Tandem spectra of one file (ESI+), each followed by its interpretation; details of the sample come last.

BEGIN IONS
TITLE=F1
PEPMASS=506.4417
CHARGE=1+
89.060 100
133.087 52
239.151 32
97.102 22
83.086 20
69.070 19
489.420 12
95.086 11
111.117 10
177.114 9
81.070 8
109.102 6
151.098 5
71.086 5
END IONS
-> C28H60NO6+; most likely C28H56O6 as [M+NH4]+. No structure assigned. Class: Organooxygen compounds. RT 730 s.
Fragment ions: 111.117: C8H15+; 109.102: C8H13+; 97.102: C7H13+; 95.086: C7H11+; 83.086: C6H11+; 81.070: C6H9+; 71.086: C5H11+; 69.070: C5H9+
Structure candidates for C28H56O6 [M+NH4]+, most likely first: CCCCCCCCC=CCCCCCCCCOCCOCCOCCOCCOCCO 49%; none of these 51%

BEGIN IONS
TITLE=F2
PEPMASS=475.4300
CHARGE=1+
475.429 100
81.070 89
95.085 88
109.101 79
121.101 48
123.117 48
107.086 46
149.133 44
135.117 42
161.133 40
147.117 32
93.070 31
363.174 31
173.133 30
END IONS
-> Composition C35H55+; not identified further. Another ion of the same compound would help confirm this. RT 755 s.
Fragment ions: 475.429: precursor; 173.133: C13H17+; 161.133: C12H17+; 149.133: C11H17+; 147.117: C11H15+; 135.117: C10H15+; 123.117: C9H15+; 121.101: C9H13+; 109.101: C8H13+; 107.086: C8H11+; 95.085: C7H11+; 93.070: C7H9+; 81.070: C6H9+

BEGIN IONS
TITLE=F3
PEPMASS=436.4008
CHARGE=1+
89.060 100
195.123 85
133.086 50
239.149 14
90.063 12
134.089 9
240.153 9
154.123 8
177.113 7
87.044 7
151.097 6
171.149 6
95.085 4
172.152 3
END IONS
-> C24H54NO5+; most likely C24H50O5 as [M+NH4]+. No structure assigned. Class: Organooxygen compounds. RT 684 s.
Fragment ions: 195.123: C8H19O5+; 154.123: C9H16NO+; 151.097: C6H15O4+; 87.044: C4H7O2+
Structure candidates for C24H50O5 [M+NH4]+, most likely first: 2-[2-[2-(2-hexadecoxyethoxy)ethoxy]ethoxy]ethanol, CCCCCCCCCCCCCCCCOCCOCCOCCOCCO 51%; none of these 49%

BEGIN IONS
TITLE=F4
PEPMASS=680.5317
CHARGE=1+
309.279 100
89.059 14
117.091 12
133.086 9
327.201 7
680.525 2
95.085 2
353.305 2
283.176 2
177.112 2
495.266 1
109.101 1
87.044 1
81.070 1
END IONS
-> C36H74NO10+; most likely C36H70O10 as [M+NH4]+. No structure assigned. RT 726 s.
Fragment ions: 680.525: precursor; 327.201: C14H31O8+; 309.279: C20H37O2+; 117.091: C6H13O2+
Structure candidates for C36H70O10 [M+NH4]+, most likely first: CCCCCCCCC=CCCCCCCCC(=O)OCCOCCOCCOCCOCCOCCOCCOCCOCC (in silico) 20%; none of these 80%

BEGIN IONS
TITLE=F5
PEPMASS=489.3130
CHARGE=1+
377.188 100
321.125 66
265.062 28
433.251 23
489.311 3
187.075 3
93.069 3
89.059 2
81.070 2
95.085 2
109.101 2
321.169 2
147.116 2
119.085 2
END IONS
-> C29H46O4P+; most likely C29H45O4P as [M+H]+. No structure assigned. Class: Organic phosphoric acids and derivatives. RT 725 s.
Fragment ions: 489.311: precursor; 433.251: C25H38O4P+ (C4H8 lost); 377.188: C21H30O4P+; 321.125: C17H22O4P+; 265.062: C13H14O4P+
Structure candidates for C29H45O4P [M+H]+, most likely first: bis(2,4-ditert-butylphenyl) methyl phosphate, COP(=O)(Oc1ccc(C(C)(C)C)cc1C(C)(C)C)Oc1ccc(C(C)(C)C)cc1C(C)(C)C 30%; Cc1cc(C(C)(C)C)c(OP(=O)(O)Oc2ccc(C(C)(C)C)cc2C(C)(C)C)c(C(C)(C)C)c1 (in silico) 8%; none of these 62%

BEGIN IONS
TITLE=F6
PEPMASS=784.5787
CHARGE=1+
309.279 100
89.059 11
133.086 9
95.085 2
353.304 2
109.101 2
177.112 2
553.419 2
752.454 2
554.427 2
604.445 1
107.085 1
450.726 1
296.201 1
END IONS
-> C40H82NO13+; most likely C40H78O13 as [M+NH4]+. No structure assigned. RT 696 s.
Fragment ions: 309.279: C20H37O2+; 133.086: C6H13O3+; 89.059: C4H9O2+
Structure candidates for C40H78O13 [M+NH4]+, most likely first: CCCCCCCCC=CCCCCCCCC(=O)OCCOCCOCCOCCOCCOCCOCCOCCOCCOCCOCCO (in silico) 20%; none of these 80%

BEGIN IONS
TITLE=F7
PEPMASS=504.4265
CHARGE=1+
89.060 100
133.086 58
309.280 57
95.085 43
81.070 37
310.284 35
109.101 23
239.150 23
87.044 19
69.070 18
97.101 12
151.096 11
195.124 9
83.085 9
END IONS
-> C28H58NO6+; most likely C28H54O6 as [M+NH4]+. No structure assigned. RT 701 s.
Fragment ions: 195.124: C8H19O5+; 151.096: C6H15O4+; 109.101: C8H13+; 97.101: C7H13+; 95.085: C7H11+; 87.044: C4H7O2+; 83.085: C6H11+; 81.070: C6H9+; 69.070: C5H9+
Structure candidates for C28H54O6 [M+NH4]+, most likely first: CCCCCC=CCC=CCCCCCCCCOCCOCCOCCOCCOCCO (in silico) 17%; none of these 83%

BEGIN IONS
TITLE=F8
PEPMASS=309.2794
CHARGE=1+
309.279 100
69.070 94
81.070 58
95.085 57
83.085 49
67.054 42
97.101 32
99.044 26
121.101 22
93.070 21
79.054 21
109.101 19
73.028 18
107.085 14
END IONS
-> Composition C20H37O2+; not identified further. Class: Fatty Acyls. May be an in-source fragment of F6. RT 700 s.
Fragment ions: 309.279: precursor; 121.101: C9H13+; 109.101: C8H13+; 107.085: C8H11+; 99.044: C5H7O2+; 97.101: C7H13+; 95.085: C7H11+; 93.070: C7H9+; 83.085: C6H11+; 81.070: C6H9+; 79.054: C6H7+; 73.028: C3H5O2+; 69.070: C5H9+; 67.054: C5H7+

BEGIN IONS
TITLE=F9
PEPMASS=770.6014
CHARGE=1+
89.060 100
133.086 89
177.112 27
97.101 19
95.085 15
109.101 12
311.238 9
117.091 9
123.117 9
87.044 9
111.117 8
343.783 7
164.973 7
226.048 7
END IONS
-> C40H84NO12+; most likely C40H80O12 as [M+NH4]+. No structure assigned. Class: Organooxygen compounds. RT 725 s.
Fragment ions: 311.238: C22H31O+; 177.112: C8H17O4+; 133.086: C6H13O3+; 123.117: C9H15+; 117.091: C6H13O2+; 111.117: C8H15+; 109.101: C8H13+; 97.101: C7H13+; 95.085: C7H11+; 89.060: C4H9O2+; 87.044: C4H7O2+
Structure candidates for C40H80O12 [M+NH4]+, most likely first: CCCCCCCCC=CCCCCCCCCOCCOCCOCCOCCOCCOCCOCCOCCOCCOCCOCCO (in silico) 20%; none of these 80%

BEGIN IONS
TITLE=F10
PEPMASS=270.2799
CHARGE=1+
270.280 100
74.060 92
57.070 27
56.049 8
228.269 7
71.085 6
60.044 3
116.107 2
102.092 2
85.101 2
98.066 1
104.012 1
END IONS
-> Composition C17H36NO+; not identified further. Class: Carboxylic acids and derivatives. Possibly formed in the source. RT 690 s.
Fragment ions: 270.280: precursor; 228.269: C15H34N+ (C2H2O lost); 74.060: C3H8NO+; 71.085: C5H11+; 57.070: C4H9+; 56.049: C3H6N+

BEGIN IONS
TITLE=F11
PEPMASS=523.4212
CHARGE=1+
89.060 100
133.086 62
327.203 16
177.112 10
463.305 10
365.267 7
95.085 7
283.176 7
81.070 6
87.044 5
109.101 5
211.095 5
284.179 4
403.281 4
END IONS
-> C28H59O8+; most likely C28H58O8 as [M+H]+. No structure assigned. RT 687 s.
Fragment ions: 327.203: C14H31O8+; 283.176: C12H27O7+; 109.101: C8H13+; 95.085: C7H11+; 87.044: C4H7O2+; 81.070: C6H9+
Structure candidates for C28H58O8 [M+H]+, most likely first: CCCCCCCCCCCCCCOCCOCCOCCOCCOCCOCCOCCO 40%; CCCCCCCCCCCCC(C)OCCOCCOCCOCCOCCOCCOCCO (in silico) 4%; none of these 56%

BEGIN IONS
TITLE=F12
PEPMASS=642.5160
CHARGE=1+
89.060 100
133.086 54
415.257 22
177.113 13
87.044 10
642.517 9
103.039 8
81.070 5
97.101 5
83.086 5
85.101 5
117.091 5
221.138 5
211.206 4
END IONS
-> Level 3: related to the [M+NH4]+ ion of Polidocanol, CCCCCCCCCCCCOCCOCCOCCOCCOCCOCCOCCOCCOCCO, with +C3H6 (+42.0470 Da). 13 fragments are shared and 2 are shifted. Likely C33H68O10, observed as [M+NH4]+. The link is tentative. RT 706 s.
Fragment ions: 642.517: precursor; 221.138: C10H21O5+; 177.113: C8H17O4+; 133.086: C6H13O3+; 117.091: C6H13O2+; 97.101: C7H13+; 89.060: C4H9O2+; 87.044: C4H7O2+; 85.101: C6H13+; 83.086: C6H11+

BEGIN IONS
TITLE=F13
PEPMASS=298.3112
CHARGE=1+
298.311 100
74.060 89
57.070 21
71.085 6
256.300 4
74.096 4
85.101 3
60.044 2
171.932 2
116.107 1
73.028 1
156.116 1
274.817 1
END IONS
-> C19H40NO+; most likely C19H39NO as [M+H]+. No structure assigned. RT 730 s.
Fragment ions: 298.311: precursor; 256.300: C17H38N+ (C2H2O lost); 74.096: C4H12N+; 74.060: C3H8NO+; 71.085: C5H11+; 57.070: C4H9+
Structure candidates for C19H39NO [M+H]+, most likely first: N-hexadecyl-N-methylacetamide, CCCCCCCCCCCCCCCCN(C)C(C)=O 18%; none of these 82%

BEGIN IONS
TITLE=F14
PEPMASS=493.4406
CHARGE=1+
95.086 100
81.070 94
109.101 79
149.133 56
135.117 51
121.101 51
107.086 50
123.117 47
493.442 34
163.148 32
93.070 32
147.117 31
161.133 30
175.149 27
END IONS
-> C35H57O+; most likely C35H56O as [M+H]+. No structure assigned. RT 755 s.
Fragment ions: 493.442: precursor; 175.149: C13H19+; 163.148: C12H19+; 161.133: C12H17+; 149.133: C11H17+; 147.117: C11H15+; 135.117: C10H15+; 123.117: C9H15+; 121.101: C9H13+; 109.101: C8H13+; 107.086: C8H11+; 95.086: C7H11+; 93.070: C7H9+; 81.070: C6H9+

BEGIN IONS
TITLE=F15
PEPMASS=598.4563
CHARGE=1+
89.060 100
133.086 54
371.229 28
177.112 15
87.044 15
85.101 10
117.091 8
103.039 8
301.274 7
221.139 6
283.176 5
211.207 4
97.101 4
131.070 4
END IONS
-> C30H64NO10+; most likely C30H60O10 as [M+NH4]+. No structure assigned. Class: Carboxylic acids and derivatives. RT 684 s.
Fragment ions: 371.229: C16H35O9+; 301.274: C18H37O3+; 283.176: C12H27O7+; 221.139: C10H21O5+; 211.207: C14H27O+; 177.112: C8H17O4+; 133.086: C6H13O3+; 117.091: C6H13O2+; 103.039: C4H7O3+; 89.060: C4H9O2+; 87.044: C4H7O2+; 85.101: C6H13+
Structure candidates for C30H60O10 [M+NH4]+, most likely first: CCCCCCCCCCCCCC(=O)OCCOCCOCCOCCOCCOCCOCCOCCO 22%; none of these 78%

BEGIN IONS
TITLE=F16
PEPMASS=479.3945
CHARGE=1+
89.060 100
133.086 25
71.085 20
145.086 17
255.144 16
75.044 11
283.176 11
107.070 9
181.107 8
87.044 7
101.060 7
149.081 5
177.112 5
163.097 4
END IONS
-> C26H55O7+; most likely C26H54O7 as [M+H]+. No structure assigned. RT 682 s.
Fragment ions: 283.176: C12H27O7+; 255.144: C10H23O7+; 181.107: C7H17O5+; 163.097: C7H15O4+; 149.081: C6H13O4+; 145.086: C7H13O3+; 107.070: C4H11O3+; 101.060: C5H9O2+; 87.044: C4H7O2+; 75.044: C3H7O2+; 71.085: C5H11+
Structure candidates for C26H54O7 [M+H]+, most likely first: 3,6,9,12,15,18-Hexaoxadotriacontan-1-ol, CCCCCCCCCCCCCCOCCOCCOCCOCCOCCOCCO 29%; CCCCCCCCCCCCC(C)OCCOCCOCCOCCOCCOCCO (in silico) 5%; none of these 66%

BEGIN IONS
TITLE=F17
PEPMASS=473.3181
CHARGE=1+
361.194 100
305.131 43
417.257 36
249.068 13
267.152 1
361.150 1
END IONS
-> C29H46O3P+; most likely C29H45O3P as [M+H]+. No structure assigned. RT 720 s.
Fragment ions: 361.194: C21H30O3P+; 305.131: C17H22O3P+; 249.068: C13H14O3P+
Structure candidates for C29H45O3P [M+H]+, most likely first: CC(C)(C)c1ccc(OP(C)(=O)Oc2ccc(C(C)(C)C)cc2C(C)(C)C)c(C(C)(C)C)c1 25%; bis(2,4-ditert-butylphenyl) methyl phosphite, COP(Oc1ccc(C(C)(C)C)cc1C(C)(C)C)Oc1ccc(C(C)(C)C)cc1C(C)(C)C 14%; Cc1cc(C(C)(C)C)c(OP(O)Oc2ccc(C(C)(C)C)cc2C(C)(C)C)c(C(C)(C)C)c1 11%; none of these 50%

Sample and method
Organism or sample type: Streptomyces coelicolor
Mass spectrometer: Orbitrap ID-X
Extract: butanol
Method: Orbitrap ID-X LC-MS/MS
Project: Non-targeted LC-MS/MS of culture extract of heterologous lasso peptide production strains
Keywords: Lasso Peptides, Heterologous Production, Natural Products
Accession: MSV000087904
